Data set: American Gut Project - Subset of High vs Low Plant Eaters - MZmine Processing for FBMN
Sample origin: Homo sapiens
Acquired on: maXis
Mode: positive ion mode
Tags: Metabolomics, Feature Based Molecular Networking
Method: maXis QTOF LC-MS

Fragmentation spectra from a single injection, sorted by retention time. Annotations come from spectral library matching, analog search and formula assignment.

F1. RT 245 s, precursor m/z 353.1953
81.070,3 <C6H9+>
89.059,5 <C4H9O2+>
93.069,3 <C7H9+>
95.085,7 <C7H11+>
96.088,6
109.102,3 <C8H13+>
145.105,2
151.148,14 <C11H19+>
152.151,4
195.122,13 <C8H19O5+ (C9H11NaO lost)>
217.197,3 <C16H25+ (CH5NaO6 lost)>
233.152,2
291.190,2
293.173,14 <C15H26NaO4+ (C2H4O2 lost)>
294.182,3
335.280,3
351.216,8
353.194,100 <C17H30NaO6+ precursor>
What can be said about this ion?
C17H30NaO6+; most likely C17H30O6 as [M+Na]+. No structure assigned.
Possible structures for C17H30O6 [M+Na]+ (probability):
  CCCCCCCCC(OC(C)=O)C(COC(C)=O)OC(C)=O (in silico) 0.05
  2,2-bis(acetyloxymethyl)nonyl acetate, CCCCCCCC(COC(C)=O)(COC(C)=O)COC(C)=O 0.05
  none of these 0.90

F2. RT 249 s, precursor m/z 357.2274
79.053,18 <C6H7+>
81.069,6 <C6H9+>
83.085,8 <C6H11+>
93.069,17 <C7H9+>
95.085,23 <C7H11+>
107.084,34 <C8H11+>
109.099,3
121.102,27 <C9H13+>
122.106,6
123.116,3
135.116,18 <C10H15+>
149.131,9 <C11H17+>
175.148,4
177.163,100 <C13H21+ (C6H12O6 lost)>
178.168,15
195.171,3
237.183,3
355.247,8
What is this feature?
C19H33O6+; most likely C19H32O6 as [M+H]+. No structure assigned.

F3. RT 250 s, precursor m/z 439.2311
79.055,4 <C6H7+>
85.062,2
89.058,3
93.068,3
95.084,2
107.084,4
109.099,4
121.103,10 <C9H13+>
135.115,2
177.164,18 <C13H21+>
178.169,2
259.167,2 <C15H24NaO2+ (C6H12O6 lost)>
319.192,4 <C19H27O4+ (C2H9NaO4 lost)>
377.234,4
379.208,24 <C19H32NaO6+ (C2H4O2 lost)>
380.212,5
437.251,17
439.230,100 <C21H36NaO8+ precursor>
Annotation?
C21H36NaO8+; most likely C21H36O8 as [M+Na]+. No structure assigned. Likely class: Carboxylic acids and derivatives.

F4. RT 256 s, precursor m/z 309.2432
79.054,55 <C6H7+>
81.069,91 <C6H9+>
83.085,23 <C6H11+>
91.055,21 <C7H7+>
93.070,40 <C7H9+>
95.084,100 <C7H11+>
96.090,8
98.987,10
102.066,8
107.085,12 <C8H11+>
109.101,78 <C8H13+>
121.100,36 <C9H13+ (C10H20O3 lost)>
135.120,15
136.124,10
149.129,20
161.136,16
231.203,10
249.219,25
Annotation?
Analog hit: Avocadene 2-acetate | C=CCCCCCCCCCCCC(O)CC(CO)OC(C)=O | [M+H-H2O]+ | delta -2.0157 | -H2. That gives C19H33O3+. The scaffold is a hypothesis.

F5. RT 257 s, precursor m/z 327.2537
79.052,30
81.069,97 <C6H9+>
83.086,58 <C6H11+>
91.053,36 <C7H7+>
93.070,56 <C7H9+>
95.085,76 <C7H11+>
97.065,31 <C6H9O+>
105.069,45 <C8H9+>
107.083,44
108.088,28
109.100,100 <C8H13+>
119.090,28
121.103,48 <C9H13+>
123.117,30 <C9H15+>
135.117,47 <C10H15+ (C9H20O4 lost)>
177.115,26
249.220,27 <C17H29O+ (C2H6O3 lost)>
291.232,27 <C19H31O2+ (2 H2O lost)>
Best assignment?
C19H35O4+; most likely C19H34O4 as [M+H]+. No structure assigned. Likely class: Fatty Acyls.
Possible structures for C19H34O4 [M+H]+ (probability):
  Avocadyne Acetate, C#CCCCCCCCCCCCC(O)CC(O)COC(C)=O 0.30
  1,2-dihydroxyheptadec-16-yn-4-yl acetate, C#CCCCCCCCCCCCC(CC(O)CO)OC(C)=O 0.05
  none of these 0.65

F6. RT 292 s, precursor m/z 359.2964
81.070,25 <C6H9+>
93.069,14 <C7H9+>
95.086,43 <C7H11+>
107.084,36 <C8H11+>
109.101,26 <C8H13+>
121.102,20 <C9H13+>
135.119,36
137.134,24 <C10H17+>
149.132,59 <C11H17+>
151.111,22 <C10H15O+>
163.149,37 <C12H19+ (C12H20O2 lost)>
177.166,29
195.138,19 <C12H19O2+ (C12H20 lost)>
245.228,18 <C18H29+ (C6H10O2 lost)>
249.184,15 <C16H25O2+ (C8H14 lost)>
263.205,19
342.290,15
359.298,100 <C24H39O2+ precursor>
What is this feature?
The ion is C24H39O2+. Likely class: Steroids and steroid derivatives.

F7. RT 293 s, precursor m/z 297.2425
81.071,19 <C6H9+>
83.083,12
95.087,43 <C7H11+>
119.086,18 <C9H11+ (C9H22O3 lost)>
121.103,15 <C9H13+ (C9H20O3 lost)>
123.114,15
141.130,28
153.125,18
169.160,22 <C11H21O+ (C7H12O2 lost)>
179.147,13
183.138,46 <C11H19O2+ (C7H14O lost)>
184.139,12
195.136,13
251.238,100 <C17H31O+ (CH2O2 lost)>
252.243,22
261.227,14
279.230,63 <C18H31O2+ (H2O lost)>
280.234,25
Best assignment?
The ion is C18H33O3+.

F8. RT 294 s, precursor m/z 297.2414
81.069,27 <C6H9+>
83.050,8 <C5H7O+>
83.083,13
95.086,27 <C7H11+>
97.104,8
109.101,20 <C8H13+ (C10H20O3 lost)>
121.102,11 <C9H13+ (C9H20O3 lost)>
123.115,10
135.119,15
141.122,14
153.126,36 <C10H17O+ (C8H16O2 lost)>
169.160,26 <C11H21O+ (C7H12O2 lost)>
183.136,93 <C11H19O2+ (C7H14O lost)>
184.141,11
233.227,9 <C17H29+ (CH2O2 + H2O lost)>
251.236,100 <C17H31O+ (CH2O2 lost)>
252.238,8
279.227,36
What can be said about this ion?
The ion is C18H33O3+.

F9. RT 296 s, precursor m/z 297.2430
79.053,15 <C6H7+>
81.069,27 <C6H9+>
83.085,15 <C6H11+>
95.086,21 <C7H11+>
97.102,16 <C7H13+>
107.087,17 <C8H11+ (C10H22O3 lost)>
109.102,32 <C8H13+ (C10H20O3 lost)>
121.101,29 <C9H13+ (C9H20O3 lost)>
135.118,20 <C10H15+ (C8H18O3 lost)>
153.129,60 <C10H17O+ (C8H16O2 lost)>
169.160,23 <C11H21O+ (C7H12O2 lost)>
183.139,93 <C11H19O2+ (C7H14O lost)>
243.213,13
251.236,54 <C17H31O+ (CH2O2 lost)>
252.242,11
261.222,20 <C18H29O+ (2 H2O lost)>
279.232,100 <C18H31O2+ (H2O lost)>
280.234,18
Which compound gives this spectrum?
C18H33O3+; most likely C18H32O3 as [M+H]+. No structure assigned.

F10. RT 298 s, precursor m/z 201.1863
83.086,9 <C6H11+ (C6H14O2 lost)>
85.101,5 <C6H13+ (C6H12O2 lost)>
87.042,5
89.060,29
95.085,6 <C7H11+ (C5H14O2 lost)>
97.102,3 <C7H13+ (C5H12O2 lost)>
102.063,4
103.075,26 <C5H11O2+ (C7H14 lost)>
109.104,7
111.079,6
111.119,6
117.094,7
125.098,4
135.117,4 <C10H15+ (C2H10O2 lost)>
145.121,4 <C8H17O2+ (C4H8 lost)>
163.147,3
181.161,5
201.186,100 <C12H25O2+ precursor>
Best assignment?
The ion is C12H25O2+. Likely class: Fatty Acyls.

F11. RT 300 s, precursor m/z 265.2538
79.054,9 <C6H7+ (C12H26O lost)>
81.069,13 <C6H9+ (C12H24O lost)>
83.085,20 <C6H11+ (C12H22O lost)>
93.070,6 <C7H9+ (C11H24O lost)>
95.085,29 <C7H11+ (C11H22O lost)>
97.100,24 <C7H13+ (C11H20O lost)>
107.085,10 <C8H11+ (C10H22O lost)>
109.100,11 <C8H13+ (C10H20O lost)>
111.116,7 <C8H15+ (C10H18O lost)>
121.102,12 <C9H13+ (C9H20O lost)>
135.117,18 <C10H15+ (C8H18O lost)>
137.134,6
149.133,9 <C11H17+ (C7H16O lost)>
163.150,9
177.166,7
247.243,47 <C18H31+ (H2O lost)>
248.247,10
265.254,100 <C18H33O+ precursor>
Which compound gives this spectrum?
The ion is C18H33O+. Likely class: Fatty Acyls.

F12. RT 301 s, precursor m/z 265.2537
81.069,18 <C6H9+ (C12H24O lost)>
83.085,14 <C6H11+ (C12H22O lost)>
93.070,10 <C7H9+ (C11H24O lost)>
95.085,19 <C7H11+ (C11H22O lost)>
97.100,13 <C7H13+ (C11H20O lost)>
107.086,7 <C8H11+ (C10H22O lost)>
109.101,13 <C8H13+ (C10H20O lost)>
111.116,6 <C8H15+ (C10H18O lost)>
121.101,13 <C9H13+ (C9H20O lost)>
123.117,5 <C9H15+ (C9H18O lost)>
135.116,13 <C10H15+ (C8H18O lost)>
137.133,5 <C10H17+ (C8H16O lost)>
149.134,13 <C11H17+ (C7H16O lost)>
163.147,9 <C12H19+ (C6H14O lost)>
177.164,6 <C13H21+ (C5H12O lost)>
247.243,38 <C18H31+ (H2O lost)>
248.250,5
265.254,100 <C18H33O+ precursor>
What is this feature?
The ion is C18H33O+. Likely class: Fatty Acyls.

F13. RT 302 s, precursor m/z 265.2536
81.069,11 <C6H9+ (C12H24O lost)>
83.085,11 <C6H11+ (C12H22O lost)>
93.070,6 <C7H9+ (C11H24O lost)>
95.085,15 <C7H11+ (C11H22O lost)>
97.065,4 <C6H9O+ (C12H24 lost)>
97.102,14 <C7H13+ (C11H20O lost)>
107.085,6 <C8H11+ (C10H22O lost)>
109.101,10 <C8H13+ (C10H20O lost)>
111.117,5 <C8H15+ (C10H18O lost)>
121.101,12 <C9H13+ (C9H20O lost)>
123.115,6
135.118,11 <C10H15+ (C8H18O lost)>
149.132,9 <C11H17+ (C7H16O lost)>
151.148,5 <C11H19+ (C7H14O lost)>
163.149,5 <C12H19+ (C6H14O lost)>
247.243,45 <C18H31+ (H2O lost)>
248.247,6
265.253,100 <C18H33O+ precursor>
Which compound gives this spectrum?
The ion is C18H33O+. Likely class: Fatty Acyls.

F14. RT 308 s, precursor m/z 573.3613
133.083,1
255.233,1 <C16H31O2+>
305.160,1 <C14H25O7+>
319.135,2 <C12H24NaO8+>
331.263,1 <C20H36NaO2+>
345.150,1 <C14H26NaO8+>
363.163,6
364.170,1
515.356,8
516.358,2
529.333,1
573.360,100 <C28H54NaO10+ precursor>
Annotation?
C28H54NaO10+; most likely C28H54O10 as [M+Na]+. No structure assigned.
Possible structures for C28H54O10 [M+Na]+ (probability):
  CCCCCCCCCCCCCC(=O)OCCOCCOCCOCCOCCOCCOCC(=O)O (in silico) 0.22
  none of these 0.78

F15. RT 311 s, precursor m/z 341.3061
79.053,22 <C6H7+>
81.070,63 <C6H9+>
87.044,23 <C4H7O2+>
91.055,30 <C7H7+>
93.070,39 <C7H9+>
95.085,100 <C7H11+>
107.085,37 <C8H11+>
109.100,38 <C8H13+>
121.102,62 <C9H13+>
123.118,41 <C9H15+>
133.104,26
135.118,85 <C10H15+>
147.117,26 <C11H15+ (C10H26O3 lost)>
149.133,38 <C11H17+ (C10H24O3 lost)>
161.134,28 <C12H17+ (C9H24O3 lost)>
287.273,46 <C21H35+ (3 H2O lost)>
305.284,40 <C21H37O+ (2 H2O lost)>
323.295,48 <C21H39O2+ (H2O lost)>
What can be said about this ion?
The ion is C21H41O3+.

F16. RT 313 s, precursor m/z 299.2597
81.070,28 <C6H9+>
83.086,25 <C6H11+>
95.086,20 <C7H11+>
97.101,31 <C7H13+>
107.086,11 <C8H11+ (C10H24O3 lost)>
109.101,18 <C8H13+ (C10H22O3 lost)>
111.117,24 <C8H15+ (C10H20O3 lost)>
123.118,21 <C9H15+ (C9H20O3 lost)>
125.133,12 <C9H17+ (C9H18O3 lost)>
133.101,10 <C10H13+ (C8H22O3 lost)>
141.128,100 <C9H17O+ (C9H18O2 lost)>
235.242,11 <C17H31+ (CH2O2 + H2O lost)>
245.227,30 <C18H29+ (3 H2O lost)>
253.254,63 <C17H33O+ (CH2O2 lost)>
254.258,10
263.239,34 <C18H31O+ (2 H2O lost)>
281.249,32 <C18H33O2+ (H2O lost)>
299.260,85 <C18H35O3+ precursor>
Annotation?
The ion is C18H35O3+. Likely class: Fatty Acyls.

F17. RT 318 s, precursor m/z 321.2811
79.054,7 <C6H7+>
81.033,4 <C5H5O+>
81.070,17 <C6H9+>
83.085,5 <C6H11+>
87.044,10 <C4H7O2+>
91.055,4 <C7H7+>
93.070,8 <C7H9+>
95.085,13 <C7H11+>
105.071,5 <C8H9+>
107.085,5 <C8H11+>
109.101,6 <C8H13+>
113.060,11 <C6H9O2+>
121.101,6 <C9H13+>
123.117,4 <C9H15+ (C12H22O2 lost)>
133.102,5 <C10H13+ (C11H24O2 lost)>
135.118,5 <C10H15+ (C11H22O2 lost)>
303.270,5 <C21H35O+ (H2O lost)>
321.281,100 <C21H37O2+ precursor>
What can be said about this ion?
The ion is C21H37O2+.

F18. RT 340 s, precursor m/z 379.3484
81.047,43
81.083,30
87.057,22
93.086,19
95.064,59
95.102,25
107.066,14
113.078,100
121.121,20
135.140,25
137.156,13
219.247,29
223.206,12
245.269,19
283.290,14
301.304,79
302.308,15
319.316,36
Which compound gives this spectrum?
No confident match or formula.

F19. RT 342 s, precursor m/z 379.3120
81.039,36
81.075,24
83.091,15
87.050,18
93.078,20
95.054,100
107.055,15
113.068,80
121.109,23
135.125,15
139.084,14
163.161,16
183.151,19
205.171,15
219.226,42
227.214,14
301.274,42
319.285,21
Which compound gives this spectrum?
No annotation.

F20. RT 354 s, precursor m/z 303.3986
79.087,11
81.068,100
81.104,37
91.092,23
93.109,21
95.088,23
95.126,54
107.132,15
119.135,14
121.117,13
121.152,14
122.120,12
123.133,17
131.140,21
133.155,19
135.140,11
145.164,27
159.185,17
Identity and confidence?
Unknown.

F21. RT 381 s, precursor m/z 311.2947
81.069,17 <C6H9+>
83.085,23 <C6H11+>
85.101,14 <C6H13+>
95.085,22 <C7H11+>
97.064,12 <C6H9O+>
97.101,30 <C7H13+>
109.102,15 <C8H13+>
111.116,29 <C8H15+>
121.101,19 <C9H13+ (C11H26O2 lost)>
125.096,16 <C8H13O+ (C12H26O lost)>
135.116,33 <C10H15+ (C10H24O2 lost)>
139.112,13 <C9H15O+ (C11H24O lost)>
149.133,23 <C11H17+ (C9H22O2 lost)>
163.149,14 <C12H19+ (C8H20O2 lost)>
247.242,60 <C18H31+ (C2H8O2 lost)>
265.251,77 <C18H33O+ (C2H6O lost)>
266.256,10
311.294,100 <C20H39O2+ precursor>
Annotation?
FA 18:1 ethyl ester, C20H38O2, [M+H]+ (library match). The chain is known only by its carbons and double bonds. Compound class: fatty acid ester.

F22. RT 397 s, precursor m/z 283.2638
81.070,21 <C6H9+>
83.085,47 <C6H11+>
95.085,31 <C7H11+ (C11H24O2 lost)>
97.065,26 <C6H9O+ (C12H26O lost)>
97.102,49 <C7H13+ (C11H22O2 lost)>
107.084,25 <C8H11+ (C10H24O2 lost)>
109.101,26 <C8H13+ (C10H22O2 lost)>
111.081,24 <C7H11O+ (C11H24O lost)>
121.100,38 <C9H13+ (C9H22O2 lost)>
125.096,32 <C8H13O+ (C10H22O lost)>
135.115,25
139.111,24 <C9H15O+ (C9H20O lost)>
149.131,28
167.145,28 <C11H19O+ (C7H16O lost)>
191.181,23
247.239,47
265.252,52 <C18H33O+ (H2O lost)>
283.265,100 <C18H35O2+ precursor>
Which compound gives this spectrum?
The ion is C18H35O2+. May be an in-source fragment.

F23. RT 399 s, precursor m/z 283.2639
81.069,53 <C6H9+>
83.050,41 <C5H7O+>
83.084,64 <C6H11+>
95.086,66 <C7H11+ (C11H24O2 lost)>
97.064,44 <C6H9O+ (C12H26O lost)>
97.102,100 <C7H13+ (C11H22O2 lost)>
107.085,48 <C8H11+ (C10H24O2 lost)>
109.100,53 <C8H13+ (C10H22O2 lost)>
111.079,65 <C7H11O+ (C11H24O lost)>
121.102,58 <C9H13+ (C9H22O2 lost)>
125.095,48 <C8H13O+ (C10H22O lost)>
125.131,43 <C9H17+ (C9H18O2 lost)>
139.113,63 <C9H15O+ (C9H20O lost)>
149.132,99 <C11H17+ (C7H18O2 lost)>
163.150,58
177.166,39
247.242,80 <C18H31+ (2 H2O lost)>
265.258,86
What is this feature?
The ion is C18H35O2+. May be an in-source fragment.

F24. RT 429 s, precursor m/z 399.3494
83.084,10
89.060,10
95.090,10
99.083,7
109.101,9 <C8H13+>
111.082,7 <C7H11O+>
117.091,39 <C6H13O2+>
123.118,10 <C9H15+>
131.089,8
135.119,19
149.132,12 <C11H17+>
167.142,7 <C11H19O+>
195.178,8
209.190,9 <C14H25O+ (C10H22O3 lost)>
247.246,21
265.253,100 <C18H33O+ (C6H14O3 lost)>
266.252,9
283.261,14 <C18H35O2+ (C6H12O2 lost)>
Which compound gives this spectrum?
C24H47O4+; most likely C24H46O4 as [M+H]+. No structure assigned. Likely class: Fatty Acyls.
Possible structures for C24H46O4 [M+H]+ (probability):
  9-hexanoyloxyoctadecanoic acid, CCCCCCCCCC(CCCCCCCC(=O)O)OC(=O)CCCCC 0.13
  12-hexanoyloxyoctadecanoic acid, CCCCCCC(CCCCCCCCCCC(=O)O)OC(=O)CCCCC 0.09
  2,2-bis(hydroxymethyl)butyl (Z)-octadec-9-enoate, CCCCCCCCC=CCCCCCCCC(=O)OCC(CC)(CO)CO 0.03
  none of these 0.75

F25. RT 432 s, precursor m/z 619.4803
199.171,100 <C12H23O2+>
200.174,14
227.202,100 <C14H27O2+>
228.205,16
255.238,2
Identity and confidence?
The ion is C34H67O9+. This ion alone may not settle the call.

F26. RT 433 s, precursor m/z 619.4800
171.140,5
199.170,98 <C12H23O2+>
200.174,9
227.202,100 <C14H27O2+>
228.206,11
255.234,4 <C16H31O2+>
Which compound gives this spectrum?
The ion is C34H67O9+. This ion alone may not settle the call.

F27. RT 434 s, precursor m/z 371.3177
83.049,5
101.060,28 <C5H9O2+>
111.045,22 <C6H7O2+>
113.132,3
129.055,100 <C6H9O3+>
130.059,4
147.066,66 <C6H11O4+>
148.069,3
241.183,2
Identity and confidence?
Putatively Di(2-ethylhexyl) adipate (C22H42O4, [M+H]+): CCCCC(CC)COC(=O)CCCCC(=O)OCC(CC)CCCC. Belongs to Lipids and lipid-like molecules / Fatty Acyls.

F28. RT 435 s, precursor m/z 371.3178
83.049,5
101.060,27 <C5H9O2+>
111.044,22 <C6H7O2+>
113.133,4
129.055,100 <C6H9O3+>
130.058,5
147.066,63 <C6H11O4+>
148.070,3
241.182,3 <C14H25O3+ (*C(=O)CCCCC(=O)OCC(CC)CCCC)>
259.192,2 <C14H27O4+ (*OC(=O)CCCCC(=O)OCC(CC)CCCC)>
Identity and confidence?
Putatively Di(2-ethylhexyl) adipate (C22H42O4, [M+H]+): CCCCC(CC)COC(=O)CCCCC(=O)OCC(CC)CCCC. (Lipids and lipid-like molecules / Fatty Acyls)

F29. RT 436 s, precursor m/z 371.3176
83.049,5
101.060,30 <C5H9O2+>
111.044,22 <C6H7O2+>
113.133,5
129.055,100 <C6H9O3+>
130.058,5
147.066,61 <C6H11O4+>
148.068,3
241.181,2 <C14H25O3+ (*C(=O)CCCCC(=O)OCC(CC)CCCC)>
Which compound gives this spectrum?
[M+H]+, C22H42O4, CCCCC(CC)COC(=O)CCCCC(=O)OCC(CC)CCCC, Di(2-ethylhexyl) adipate [level 2] A positional isomer or stereoisomer could give the same spectrum. (Fatty Acyls)
